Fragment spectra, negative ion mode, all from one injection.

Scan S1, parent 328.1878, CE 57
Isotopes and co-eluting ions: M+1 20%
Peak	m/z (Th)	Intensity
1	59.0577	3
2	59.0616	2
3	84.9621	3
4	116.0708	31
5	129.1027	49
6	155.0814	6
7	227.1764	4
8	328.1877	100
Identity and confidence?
Ion formula C15H26N3O5-; adduct and structure open. Estimated probability 0.94. Retention 60 s.
Annotated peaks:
- 59.0616 C2H7N2-
- 116.0708 C5H10NO2-
- 129.1027 C6H13N2O-
- 155.0814 C7H11N2O2-
- 227.1764 C12H23N2O2-
- 328.1877 C15H26N3O5- (precursor)

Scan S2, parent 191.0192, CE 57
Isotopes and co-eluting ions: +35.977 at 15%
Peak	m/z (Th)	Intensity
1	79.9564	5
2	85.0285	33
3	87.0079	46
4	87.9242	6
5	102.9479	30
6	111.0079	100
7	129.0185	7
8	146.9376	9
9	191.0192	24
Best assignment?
Neutral formula C6H8O7 ([M-H]-); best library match Citric acid, SMILES O=C(O)CC(O)(CC(=O)O)C(=O)O. Class: Carboxylic acids and derivatives. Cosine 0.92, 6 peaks. Retention 61 s.
Annotated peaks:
- 85.0285 C4H5O2-
- 87.0079 C3H3O3-
- 111.0079 C5H3O3- (loss of CH4O4)
- 129.0185 C5H5O4- (loss of CH2O3)
- 191.0192 C6H7O7- (precursor)

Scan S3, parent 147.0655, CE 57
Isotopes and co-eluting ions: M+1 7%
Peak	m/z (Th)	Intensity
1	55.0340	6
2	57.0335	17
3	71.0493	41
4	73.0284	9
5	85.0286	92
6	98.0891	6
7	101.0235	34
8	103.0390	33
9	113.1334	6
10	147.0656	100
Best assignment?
Ion formula C6H11O4-; adduct and structure open. Estimated probability 1.00. Retention 61 s.
Annotated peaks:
- 57.0335 C3H5O- (loss of C3H6O3)
- 71.0493 C4H7O- (loss of C2H4O3)
- 73.0284 C3H5O2- (loss of C3H6O2)
- 85.0286 C4H5O2- (loss of C2H6O2)
- 101.0235 C4H5O3- (loss of C2H6O)
- 103.0390 C4H7O3- (loss of C2H4O)
- 147.0656 C6H11O4- (precursor)

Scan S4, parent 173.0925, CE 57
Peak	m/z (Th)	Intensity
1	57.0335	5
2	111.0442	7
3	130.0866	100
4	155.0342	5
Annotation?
C7H13N2O3-; most likely C7H14N2O3 as [M-H]-. No structure assigned. Class: Carboxylic acids and derivatives. Estimated probability 0.98. Retention 58 s.
Chance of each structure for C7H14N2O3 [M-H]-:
- CC(C)CC(NC(N)=O)C(=O)O (19%)
- 2-(carbamoylamino)-3-methylpentanoic acid, CCC(C)C(NC(N)=O)C(=O)O (15%)
- not listed (66%)
Annotated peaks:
- 57.0335 C3H5O-
- 111.0442 C6H7O2- (loss of CH6N2O)
- 130.0866 C6H12NO2- (loss of HNCO)

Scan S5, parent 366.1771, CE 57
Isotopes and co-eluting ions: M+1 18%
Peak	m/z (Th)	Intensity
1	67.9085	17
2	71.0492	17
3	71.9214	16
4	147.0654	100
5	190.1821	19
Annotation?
Unassigned. Retention 58 s.

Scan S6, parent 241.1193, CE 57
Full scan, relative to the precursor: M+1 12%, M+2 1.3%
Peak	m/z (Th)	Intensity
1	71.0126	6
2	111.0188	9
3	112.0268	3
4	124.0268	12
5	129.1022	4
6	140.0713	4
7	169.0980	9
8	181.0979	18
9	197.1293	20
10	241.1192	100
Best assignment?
Ion formula C11H17N2O4-; adduct and structure open. Estimated probability 1.00. Retention 59 s.
Annotated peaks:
- 71.0126 C3H3O2-
- 111.0188 C4H3N2O2-
- 129.1022 C6H13N2O-
- 140.0713 C7H10NO2-
- 169.0980 C8H13N2O2- (loss of C3H4O2)
- 181.0979 C9H13N2O2- (loss of C2H4O2)
- 197.1293 C10H17N2O2- (loss of CO2)
- 241.1192 C11H17N2O4- (precursor)

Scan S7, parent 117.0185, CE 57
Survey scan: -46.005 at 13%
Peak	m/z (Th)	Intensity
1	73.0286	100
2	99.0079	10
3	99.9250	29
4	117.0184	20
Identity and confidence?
Ion formula C4H5O4-; adduct and structure open. Estimated probability 1.00. Retention 57 s.
Annotated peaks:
- 73.0286 C3H5O2- (loss of CO2)
- 99.0079 C4H3O3- (loss of H2O)
- 117.0184 C4H5O4- (precursor)

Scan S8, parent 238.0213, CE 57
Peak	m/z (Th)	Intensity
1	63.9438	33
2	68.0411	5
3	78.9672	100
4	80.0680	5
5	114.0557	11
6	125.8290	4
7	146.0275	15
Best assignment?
C7H12NO4S2-; most likely C7H13NO4S2 as [M-H]-. No structure assigned. Class: Carboxylic acids and derivatives. Estimated probability 0.98. Retention 61 s.
Chance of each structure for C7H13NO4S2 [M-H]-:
- CSSCC(NC(=O)C(C)O)C(=O)O (in silico) (8%)
- CSSCC(NC(C)C(=O)O)C(=O)O (in silico) (7%)
- not listed (85%)
Annotated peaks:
- 78.9672 CH3S2-
- 114.0557 C5H8NO2-
- 146.0275 C5H8NO2S- (loss of C2H4O2S)

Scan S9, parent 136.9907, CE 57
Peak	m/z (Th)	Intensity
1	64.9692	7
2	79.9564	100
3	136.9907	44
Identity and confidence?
C3H5O4S-; most likely C3H6O4S as [M-H]-. No structure assigned. Estimated probability 0.99. Retention 53 s.
Chance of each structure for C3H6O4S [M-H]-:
- 2-oxopropane-1-sulfonic acid, CC(=O)CS(=O)(=O)O (12%)
- oxiran-2-ylmethanesulfonic acid, O=S(=O)(O)CC1CO1 (4%)
- not listed (84%)
Annotated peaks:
- 64.9692 HO2S- (loss of C3H4O2)
- 136.9907 C3H5O4S- (precursor)

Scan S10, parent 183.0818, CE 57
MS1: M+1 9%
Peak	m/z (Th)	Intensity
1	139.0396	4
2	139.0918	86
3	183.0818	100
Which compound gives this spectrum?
Unassigned. Retention 53 s.

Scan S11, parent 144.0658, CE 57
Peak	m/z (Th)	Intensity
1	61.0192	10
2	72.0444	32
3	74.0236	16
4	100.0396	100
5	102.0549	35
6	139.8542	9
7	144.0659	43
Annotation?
C6H10NO3-; most likely C6H11NO3 as [M-H]-. No structure assigned. Class: Carboxylic acids and derivatives. Estimated probability 0.98. Retention 56 s.
Annotated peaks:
- 72.0444 C3H6NO- (loss of C3H4O2)
- 74.0236 C2H4NO2- (loss of C4H6O)
- 100.0396 C4H6NO2- (loss of C2H4O)
- 102.0549 C4H8NO2- (loss of C2H2O)
- 144.0659 C6H10NO3- (precursor)

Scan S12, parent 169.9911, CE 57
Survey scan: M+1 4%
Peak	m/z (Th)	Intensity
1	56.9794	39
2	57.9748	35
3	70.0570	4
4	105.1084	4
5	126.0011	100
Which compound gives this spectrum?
C6H4NO3S-; most likely C6H5NO3S as [M-H]-. No structure assigned. Estimated probability 0.99. Retention 53 s.
Chance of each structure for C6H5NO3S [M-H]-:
- 2-acetyl-1,3-thiazole-4-carboxylic acid, CC(=O)c1nc(C(=O)O)cs1 (23%)
- 5-acetyl-1,3-thiazole-2-carboxylic acid, CC(=O)c1cnc(C(=O)O)s1 (4%)
- 2-acetyl-1,3-thiazole-5-carboxylic acid, CC(=O)c1ncc(C(=O)O)s1 (3%)
- not listed (70%)
Annotated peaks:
- 56.9794 C2HS-
- 57.9748 CNS-
- 126.0011 C5H4NOS- (loss of CO2)

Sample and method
Mass spectrometer: Thermo Q Exactive HF hybrid Orbitrap
Study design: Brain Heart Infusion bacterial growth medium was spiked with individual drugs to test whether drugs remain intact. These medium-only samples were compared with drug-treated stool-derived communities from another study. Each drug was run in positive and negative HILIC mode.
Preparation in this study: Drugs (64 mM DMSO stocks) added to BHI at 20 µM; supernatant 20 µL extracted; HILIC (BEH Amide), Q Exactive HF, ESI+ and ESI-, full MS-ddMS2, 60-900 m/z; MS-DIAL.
Sample metadata: run type: medium control; material: bacterial growth medium; dose: 20 µM; treatment: Disopyramidephosphate; medium: Brain Heart Infusion
Dataset: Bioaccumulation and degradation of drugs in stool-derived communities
